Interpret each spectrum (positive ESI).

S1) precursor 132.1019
    41.0384/28 "C3H5+"
    43.0532/100 "C3H7+"
    44.0491/40 "C2H6N+"
    45.0323/38 "C2H5O+"
    55.0534/28 "C4H7+"
    55.9338/47
    56.9412/40
    62.9289/63
    72.9341/8
    86.0965/40 "C5H12N+"
    90.9609/10
    103.9509/16
Assignment: Likely formula C6H13NO2 ([M+H]+, ion C6H14NO2+). (p = 0.90). Eluted at 79 s.
Chance of each structure for C6H13NO2 [M+H]+: Leucine, CC(C)CC(N)C(=O)O: 0.13; Norleucine, CCCCC(N)C(=O)O: 0.03; not listed: 0.84

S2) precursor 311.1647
    51.0227/7
    57.0701/8 "C4H9+"
    68.9970/19 "C3HO2+"
    77.0382/33 "C6H5+ phenyl"
    91.0542/12 "C7H7+"
    93.0715/7
    95.0838/20
    105.0690/6 "C8H9+"
    107.0482/24 "C7H7O+"
    109.0631/5
    118.0775/7
    135.0438/100 "C8H7O2+ methylenedioxybenzyl or methoxybenzoyl"
    146.0725/81 "C10H10O+•"
    161.0965/89 "C11H13O+"
Assignment: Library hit: Avobenzone; C20H22O3; [M+H]+; COc1ccc(C(=O)CC(=O)c2ccc(C(C)(C)C)cc2)cc1. No standard was run, so an isomer is possible. Eluted at 541 s.

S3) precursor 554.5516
    43.0530/43 "C3H7+"
    57.0701/49 "C4H9+"
    67.0529/14 "C5H7+"
    71.0848/29 "C5H11+"
    72.0794/34
    85.0985/18
    88.0756/34
    95.0850/25 "C7H11+"
    102.0897/18
    266.9986/16
    270.2792/92 "C17H36NO+"
    283.2635/100 "C18H35O2+"
    298.3093/23 "C19H40NO+"
    305.9516/5
    311.2953/66 "C20H39O2+"
Assignment: Ion formula C35H72NO3+; adduct and structure open. (p = 0.99). Eluted at 595 s.

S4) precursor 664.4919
    523.4727/100 "C33H63O4+"
    524.4763/13
    664.4911/95 "C35H71NO8P+ precursor"
Assignment: Level 3: PE 30:0 | C35H70NO8P | [M+H]+. Sum composition; the individual chains are not resolved. Eluted at 607 s.

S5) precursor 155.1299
    42.0329/62 "C2H4N+"
    58.0648/100 "C3H8N+"
    68.0496/5 "C4H6N+"
    85.0753/85 "C4H9N2+"
    112.0862/35 "C5H10N3+"
    155.1272/91 "C7H15N4+ precursor"
Assignment: Likely formula C7H14N4 ([M+H]+, ion C7H15N4+). (p = 0.97). Eluted at 801 s.
Chance of each structure for C7H14N4 [M+H]+: 1,3,6,8-tetrazatricyclo[4.3.1.13,8]undecane, C1CN2CN3CN1CN(C2)C3: 0.26; 2-methyl-1,3,5,7-tetrazatricyclo[3.3.1.13,7]decane, CC1N2CN3CN(C2)CN1C3: 0.09; CN1CN2CC(=N)CN(C1)C2 (in silico): 0.04; not listed: 0.61

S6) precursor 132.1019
    60.0805/66 "C3H10N+"
    73.0275/92 "C3H5O2+"
    90.9766/14
    103.9544/11
    132.1009/100 "C6H14NO2+ precursor"
Assignment: Ion formula C6H14NO2+; adduct and structure open. (p = 0.92). Eluted at 801 s.
Chance of each structure for C6H14NO2 [M]+: 2-formyloxyethyl(trimethyl)azanium, C[N+](C)(C)CCOC=O: 0.48; not listed: 0.52

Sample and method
MS platform: 6545 Q-TOF LC/MS
Run details: run type: blank
Project: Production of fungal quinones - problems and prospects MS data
